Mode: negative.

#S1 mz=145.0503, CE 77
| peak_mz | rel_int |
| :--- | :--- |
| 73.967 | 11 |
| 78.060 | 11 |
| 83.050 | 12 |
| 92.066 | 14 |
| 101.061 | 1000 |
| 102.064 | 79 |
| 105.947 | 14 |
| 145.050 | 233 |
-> Ion formula C6H9O4-; adduct and structure open. (p = 1.00). Observed at 761 s.
Peaks: 145.050: C6H9O4- precursor; 101.061: C5H9O2- loss of CO2

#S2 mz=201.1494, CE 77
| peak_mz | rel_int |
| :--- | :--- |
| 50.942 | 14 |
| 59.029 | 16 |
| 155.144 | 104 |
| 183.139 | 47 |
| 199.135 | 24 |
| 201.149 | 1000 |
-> Ion formula C11H21O3-; adduct and structure open. (p = 1.00). Observed at 718 s.
Peaks: 201.149: C11H21O3- precursor; 183.139: C11H19O2- loss of H2O; 155.144: C10H19O- loss of CH2O2

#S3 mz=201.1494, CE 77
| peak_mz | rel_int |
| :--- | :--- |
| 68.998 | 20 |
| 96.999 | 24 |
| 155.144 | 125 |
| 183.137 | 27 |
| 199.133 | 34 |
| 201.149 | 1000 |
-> Ion formula C11H21O3-; adduct and structure open. (p = 0.99). Observed at 748 s.
Peaks: 201.149: C11H21O3- precursor; 155.144: C10H19O- loss of CH2O2; 68.998: C3HO2-

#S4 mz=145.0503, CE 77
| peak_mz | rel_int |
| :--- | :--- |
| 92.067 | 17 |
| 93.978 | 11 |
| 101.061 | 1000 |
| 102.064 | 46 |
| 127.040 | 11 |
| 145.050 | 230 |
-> Ion formula C6H9O4-; adduct and structure open. Class: Fatty Acyls. (p = 1.00). Observed at 724 s.
Peaks: 145.050: C6H9O4- precursor; 101.061: C5H9O2- loss of CO2

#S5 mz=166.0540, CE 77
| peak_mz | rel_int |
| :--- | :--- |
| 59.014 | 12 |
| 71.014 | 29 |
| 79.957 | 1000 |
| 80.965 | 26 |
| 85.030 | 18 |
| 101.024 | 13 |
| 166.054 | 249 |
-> C5H12NO3S-; most likely C5H13NO3S as [M-H]-. No structure assigned. (p = 0.84). Observed at 664 s.
Chance of each structure for C5H13NO3S [M-H]-: 5-aminopentane-1-sulfonic acid, NCCCCCS(=O)(=O)O, p=13%; 2-(propylamino)ethanesulfonic acid, CCCNCCS(=O)(=O)O, p=3%; something else, p=84%

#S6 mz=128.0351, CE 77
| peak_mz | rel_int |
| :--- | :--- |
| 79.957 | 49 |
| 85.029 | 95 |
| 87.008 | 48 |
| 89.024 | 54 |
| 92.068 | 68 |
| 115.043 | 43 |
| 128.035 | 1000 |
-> Ion formula C5H6NO3-; adduct and structure open. (p = 1.00). Observed at 732 s.
Peaks: 128.035: C5H6NO3- precursor; 89.024: C3H5O3- loss of C2HN; 87.008: C3H3O3- loss of C2H3N; 85.029: C4H5O2- loss of HNCO

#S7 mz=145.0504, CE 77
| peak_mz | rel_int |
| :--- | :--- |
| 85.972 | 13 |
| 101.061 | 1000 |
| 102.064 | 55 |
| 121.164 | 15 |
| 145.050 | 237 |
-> Ion formula C6H9O4-; adduct and structure open. (p = 1.00). Observed at 769 s.
Peaks: 145.050: C6H9O4- precursor; 101.061: C5H9O2- loss of CO2

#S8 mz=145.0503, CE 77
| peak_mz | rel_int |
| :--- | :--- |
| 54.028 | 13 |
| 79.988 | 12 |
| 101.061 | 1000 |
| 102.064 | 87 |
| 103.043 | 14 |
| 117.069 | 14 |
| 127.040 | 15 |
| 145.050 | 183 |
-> Ion formula C6H9O4-; adduct and structure open. Class: Fatty Acyls. (p = 1.00). Observed at 713 s.
Peaks: 145.050: C6H9O4- precursor; 101.061: C5H9O2- loss of CO2

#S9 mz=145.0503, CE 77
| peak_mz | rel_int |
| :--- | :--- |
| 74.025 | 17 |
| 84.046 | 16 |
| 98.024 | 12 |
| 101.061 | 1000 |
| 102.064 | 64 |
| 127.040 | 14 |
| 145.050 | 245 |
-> Ion formula C6H9O4-; adduct and structure open. Class: Fatty Acyls. (p = 1.00). Observed at 678 s.
Peaks: 145.050: C6H9O4- precursor; 101.061: C5H9O2- loss of CO2

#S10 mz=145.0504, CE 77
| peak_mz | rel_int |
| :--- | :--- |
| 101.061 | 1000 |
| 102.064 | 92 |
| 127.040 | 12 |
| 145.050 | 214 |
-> Ion formula C6H9O4-; adduct and structure open. Class: Fatty Acyls. (p = 1.00). Observed at 739 s.
Peaks: 145.050: C6H9O4- precursor; 101.061: C5H9O2- loss of CO2

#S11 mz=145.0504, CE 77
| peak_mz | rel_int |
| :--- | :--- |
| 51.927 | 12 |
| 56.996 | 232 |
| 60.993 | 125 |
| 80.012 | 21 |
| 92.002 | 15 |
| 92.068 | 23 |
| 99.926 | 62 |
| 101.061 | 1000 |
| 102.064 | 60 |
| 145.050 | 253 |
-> Ion formula C6H9O4-; adduct and structure open. (p = 1.00). Observed at 792 s.
Peaks: 145.050: C6H9O4- precursor; 101.061: C5H9O2- loss of CO2; 60.993: CHO3- loss of C5H8O

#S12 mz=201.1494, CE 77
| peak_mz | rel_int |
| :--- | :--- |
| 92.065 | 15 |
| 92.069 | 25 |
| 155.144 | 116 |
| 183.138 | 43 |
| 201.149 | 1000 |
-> Ion formula C11H21O3-; adduct and structure open. (p = 1.00). Observed at 747 s.
Peaks: 201.149: C11H21O3- precursor; 183.138: C11H19O2- loss of H2O; 155.144: C10H19O- loss of CH2O2

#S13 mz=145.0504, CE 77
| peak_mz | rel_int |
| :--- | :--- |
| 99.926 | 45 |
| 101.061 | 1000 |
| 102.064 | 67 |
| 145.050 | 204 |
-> Ion formula C6H9O4-; adduct and structure open. (p = 1.00). Observed at 746 s.
Peaks: 145.050: C6H9O4- precursor; 101.061: C5H9O2- loss of CO2

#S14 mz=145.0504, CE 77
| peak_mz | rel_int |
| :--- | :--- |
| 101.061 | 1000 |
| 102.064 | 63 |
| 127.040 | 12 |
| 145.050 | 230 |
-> Ion formula C6H9O4-; adduct and structure open. Class: Fatty Acyls. (p = 1.00). Observed at 702 s.
Peaks: 145.050: C6H9O4- precursor; 101.061: C5H9O2- loss of CO2

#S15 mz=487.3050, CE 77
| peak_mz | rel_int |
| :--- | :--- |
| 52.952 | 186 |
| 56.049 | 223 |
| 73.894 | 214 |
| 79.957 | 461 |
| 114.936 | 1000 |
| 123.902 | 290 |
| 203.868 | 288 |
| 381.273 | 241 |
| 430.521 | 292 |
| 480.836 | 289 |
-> No annotation. Observed at 666 s.

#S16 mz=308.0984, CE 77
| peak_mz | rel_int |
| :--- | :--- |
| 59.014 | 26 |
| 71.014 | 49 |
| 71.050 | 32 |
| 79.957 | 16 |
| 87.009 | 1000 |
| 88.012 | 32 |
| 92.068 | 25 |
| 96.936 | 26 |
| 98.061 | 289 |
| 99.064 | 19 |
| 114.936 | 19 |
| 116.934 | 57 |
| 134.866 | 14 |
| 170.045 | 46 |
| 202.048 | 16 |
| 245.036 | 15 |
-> [M-H]- of N-acetylneuraminate (C11H19NO9); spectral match. CC(=O)NC1C(O)CC(O)(C(=O)O)OC1C(O)C(O)CO Could also be Aceneuramic acid (CC(=O)NC(C(O)CC(=O)C(=O)O)C(O)C(O)C(O)CO). Belongs to Organic oxygen compounds > Organooxygen compounds. Observed at 813 s.
Peaks: 170.045: C7H8NO4-; 98.061: C5H8NO-; 87.009: C3H3O3-; 71.050: C4H7O-; 59.014: C2H3O2-

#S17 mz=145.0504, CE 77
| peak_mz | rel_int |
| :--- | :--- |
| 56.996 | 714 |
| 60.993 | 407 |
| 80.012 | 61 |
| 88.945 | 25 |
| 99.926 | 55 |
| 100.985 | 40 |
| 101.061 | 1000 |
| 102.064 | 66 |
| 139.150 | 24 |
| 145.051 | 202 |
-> Ion formula C6H9O4-; adduct and structure open. (p = 1.00). Observed at 815 s.
Peaks: 145.051: C6H9O4- precursor; 101.061: C5H9O2- loss of CO2; 60.993: CHO3- loss of C5H8O

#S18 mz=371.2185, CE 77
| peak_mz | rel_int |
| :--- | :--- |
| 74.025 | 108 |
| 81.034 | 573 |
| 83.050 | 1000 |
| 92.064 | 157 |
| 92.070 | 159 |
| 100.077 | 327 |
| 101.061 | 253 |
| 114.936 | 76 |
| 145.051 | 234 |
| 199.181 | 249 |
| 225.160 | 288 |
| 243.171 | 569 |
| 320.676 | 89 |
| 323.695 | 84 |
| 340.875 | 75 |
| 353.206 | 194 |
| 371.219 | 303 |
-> Ion formula C18H31N2O6-; adduct and structure open. (p = 1.00). Observed at 677 s.
Peaks: 371.219: C18H31N2O6- precursor; 243.171: C12H23N2O3-; 225.160: C12H21N2O2-; 199.181: C11H23N2O-; 145.051: C6H9O4-; 101.061: C5H9O2-; 100.077: C5H10NO-; 83.050: C5H7O-; 81.034: C5H5O-; 74.025: C2H4NO2-

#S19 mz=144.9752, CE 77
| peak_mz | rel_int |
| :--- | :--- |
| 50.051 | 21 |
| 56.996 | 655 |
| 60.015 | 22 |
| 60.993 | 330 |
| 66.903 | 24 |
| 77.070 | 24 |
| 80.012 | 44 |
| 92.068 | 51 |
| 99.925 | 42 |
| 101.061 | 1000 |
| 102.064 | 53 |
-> No annotation. Observed at 812 s.

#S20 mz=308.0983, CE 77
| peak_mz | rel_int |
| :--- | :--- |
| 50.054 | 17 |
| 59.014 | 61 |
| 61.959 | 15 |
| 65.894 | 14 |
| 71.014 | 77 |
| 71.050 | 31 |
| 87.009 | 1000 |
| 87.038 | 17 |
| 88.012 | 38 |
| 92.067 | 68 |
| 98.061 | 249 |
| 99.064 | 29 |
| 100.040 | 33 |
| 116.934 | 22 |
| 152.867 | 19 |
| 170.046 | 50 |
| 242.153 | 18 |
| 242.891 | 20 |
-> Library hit: N-acetylneuraminate; C11H19NO9; [M-H]-; CC(=O)NC1C(O)CC(O)(C(=O)O)OC1C(O)C(O)CO. The isomer Aceneuramic acid (CC(=O)NC(C(O)CC(=O)C(=O)O)C(O)C(O)C(O)CO) fits about as well. Compound class: Organic oxygen compounds > Organooxygen compounds. Observed at 826 s.
Peaks: 170.046: C7H8NO4-; 100.040: C4H6NO2-; 98.061: C5H8NO-; 87.009: C3H3O3-; 71.050: C4H7O-; 59.014: C2H3O2-

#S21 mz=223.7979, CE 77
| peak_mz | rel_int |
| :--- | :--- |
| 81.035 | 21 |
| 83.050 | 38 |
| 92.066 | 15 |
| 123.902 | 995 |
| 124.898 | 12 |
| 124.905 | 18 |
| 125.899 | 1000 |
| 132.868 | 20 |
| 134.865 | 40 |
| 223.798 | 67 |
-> No annotation. Observed at 688 s.

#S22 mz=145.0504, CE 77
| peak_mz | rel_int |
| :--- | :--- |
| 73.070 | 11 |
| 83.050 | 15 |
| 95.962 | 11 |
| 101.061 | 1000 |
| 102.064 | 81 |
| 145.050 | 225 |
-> Ion formula C6H9O4-; adduct and structure open. Class: Fatty Acyls. (p = 1.00). Observed at 691 s.
Peaks: 145.050: C6H9O4- precursor; 101.061: C5H9O2- loss of CO2

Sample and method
Instrument: Thermo Q Exactive Orbitrap
Preparation in this study: Cells quenched with liquid nitrogen, extracted with ice-cold methanol by freeze/thaw cycles, dried and resuspended. ZIC-pHILIC HILIC on Dionex 3000 with Q Exactive Orbitrap, positive/negative polarity switching, full scan.
Sample metadata: method: MS/MS negative mode; run type: pooled QC; material: Cultured cells; chromatography: HILIC; SeQuant ZIC-pHILIC (150 x 4.2 mm, 5 um)
Data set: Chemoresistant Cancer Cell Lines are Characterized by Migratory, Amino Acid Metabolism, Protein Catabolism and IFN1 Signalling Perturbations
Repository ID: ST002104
